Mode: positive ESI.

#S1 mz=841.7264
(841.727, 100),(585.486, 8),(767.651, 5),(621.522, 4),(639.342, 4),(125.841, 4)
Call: Tentative composition C52H98NaO6+.
Annotated peaks: 585.486 = C36H66NaO4+; 767.651 = C48H88NaO5+ (C4H10O lost); 841.727 = precursor

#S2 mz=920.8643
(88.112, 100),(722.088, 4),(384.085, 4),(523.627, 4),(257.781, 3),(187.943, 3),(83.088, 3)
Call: The ion is C58H114NO6+. Class: Glycerolipids.

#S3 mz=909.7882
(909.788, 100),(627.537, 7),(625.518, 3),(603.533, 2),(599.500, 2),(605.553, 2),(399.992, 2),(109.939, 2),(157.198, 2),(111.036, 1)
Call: Ion C57H106NaO6+, likely [M+Na]+ of C57H106O6; structure open. Class: Glycerolipids.
Annotated peaks: 599.500 = C37H68NaO4+; 605.553 = C39H73O4+; 625.518 = C39H70NaO4+; 627.537 = C41H71O4+; 909.788 = precursor

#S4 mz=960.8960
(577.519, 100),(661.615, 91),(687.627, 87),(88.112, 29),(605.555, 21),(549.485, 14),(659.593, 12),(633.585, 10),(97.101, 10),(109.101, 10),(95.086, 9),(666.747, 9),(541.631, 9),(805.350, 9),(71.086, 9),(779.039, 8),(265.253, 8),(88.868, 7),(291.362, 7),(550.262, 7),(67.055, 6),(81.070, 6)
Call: The ion is C61H118NO6+. Class: Glycerolipids.
Annotated peaks: 67.055 = C5H7+; 71.086 = C5H11+; 81.070 = C6H9+; 95.086 = C7H11+; 97.101 = C7H13+; 109.101 = C8H13+; 265.253 = C18H33O+; 577.519 = C37H69O4+; 661.615 = C43H81O4+; 687.627 = C45H83O4+

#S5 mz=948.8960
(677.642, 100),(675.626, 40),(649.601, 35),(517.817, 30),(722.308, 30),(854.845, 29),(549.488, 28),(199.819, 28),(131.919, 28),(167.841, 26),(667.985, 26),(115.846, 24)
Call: The ion is C60H118NO6+. Class: Glycerolipids.
Annotated peaks: 549.488 = C35H65O4+; 675.626 = C44H83O4+; 677.642 = C44H85O4+; 854.845 = C58H110O3+•

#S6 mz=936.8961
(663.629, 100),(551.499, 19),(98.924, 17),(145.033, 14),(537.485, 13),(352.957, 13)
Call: Tentative composition C59H118NO6+.
Annotated peaks: 663.629 = C43H83O4+

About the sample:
Species: Homo sapiens
Acquired on: Thermo Q Exactive Orbitrap
Sample metadata: genotype: THEM6 knockout 2 (CRISPR); material: prostate cancer cells; extract: butanol-methanol 1:1; strain: 22Rv1; chromatography: Reversed phase; Acquity CSH C18 (100 x 2.1mm, 1.7um); condition: 22rv1_T6_KO2
Study: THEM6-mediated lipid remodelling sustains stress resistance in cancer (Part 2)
